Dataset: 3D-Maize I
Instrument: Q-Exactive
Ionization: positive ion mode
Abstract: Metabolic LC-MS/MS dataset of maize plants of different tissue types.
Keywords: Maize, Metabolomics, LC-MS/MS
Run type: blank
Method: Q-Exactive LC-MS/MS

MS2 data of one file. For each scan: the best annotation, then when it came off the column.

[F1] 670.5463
S >40%: 89.060 87.045 [C4H7O2+] 133.086 | M 10-40%: 131.107 [C7H15O2+] 670.546 [C35H76NO10+ (precursor)] 177.112 85.102 [C6H13+] 545.400 283.263 [C18H35O2+] | W <10%: 117.093 149.117 [C7H17O3+] 97.102 [C7H13+] 590.434 625.505 203.167 546.418 83.087 [C6H11+] 145.124
Assignment: C35H76NO10+; most likely C35H72O10 as [M+NH4]+. No structure assigned. Likely class: Organooxygen compounds. tR 5.9 min.
Chance of each structure for C35H72O10 [M+NH4]+: CCCCCCCCCCCCCCCCCOCCOCCOCCOCCOCCOCCOCCOCCOCCO, p=43%; CCCCCCCCCCCCCCCOCCOCCOCCOCCOCCOCCOCCOCCOCCOCC, p=5%; none of these, p=52%

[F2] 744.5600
S >40%: 184.073 [C5H15NO4P+] | W <10%: 86.097 [C5H12N+] 185.077 195.003 125.002 95.087 184.051 109.102
Assignment: C41H79NO8P+; most likely C41H78NO8P as [M+H]+. No structure assigned. Likely class: Glycerophospholipids. tR 7.1 min.

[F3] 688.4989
S >40%: 227.128 [C12H19O4+] 189.115 [C12H15NO+•] 397.222 125.096 [C8H13O+] | M 10-40%: 483.368 [C28H51O6+] 97.102 [C7H13+] 415.232 [C21H35O8+] 653.462 [C37H65O9+] 575.501 95.086 [C7H11+] 81.071 [C6H9+] 484.370 83.086 [C6H11+] 228.131 654.468 576.505 107.086 [C8H11+] 109.102 [C8H13+]
Assignment: Ion formula C37H70NO10+; adduct and structure open. Likely class: Glycerolipids. tR 6.0 min.

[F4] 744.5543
S >40%: 184.073 [C5H15NO4P+] | M 10-40%: 575.503 [C37H67O4+] 86.098 [C5H12N+] | W <10%: 195.003 81.071 [C6H9+] 95.086 [C7H11+] 185.077 576.519 170.060 [C11H8NO+] 603.546 184.051 117.093 124.082 125.001
Assignment: Ion formula C41H79NO8P+; adduct and structure open. Likely class: Glycerophospholipids. tR 7.5 min.

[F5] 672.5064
S >40%: 227.132 [C15H17NO+•] 399.237 [C21H35O7+] 189.115 [C12H15NO+•] 109.103 467.372 [C28H51O5+] 125.098 | M 10-40%: 483.368 [C28H51O6+] 97.103 381.227 637.466 [C37H65O8+] 89.061 95.087 173.120 [C12H15N+•] 638.470 83.087 228.135 400.250 133.088
Assignment: Ion formula C37H70NO9+; adduct and structure open. Likely class: Glycerolipids. tR 6.1 min.

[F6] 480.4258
S >40%: 89.060 133.086 | M 10-40%: 463.399 [C26H55O6+] 239.149 [C10H23O6+] 85.102 [C6H13+] 177.112 | W <10%: 464.403 97.102 [C7H13+] 83.086 [C6H11+] 151.099 117.091 [C6H13O2+] 90.065 134.091 313.314 111.119 87.046 195.125 447.356
Assignment: C26H58NO6+; most likely C26H54O6 as [M+NH4]+. No structure assigned. tR 6.0 min.
Chance of each structure for C26H54O6 [M+NH4]+: 2-[2-[2-[2-(2-hexadecoxyethoxy)ethoxy]ethoxy]ethoxy]ethanol, CCCCCCCCCCCCCCCCOCCOCCOCCOCCOCCO, p=48%; none of these, p=52%
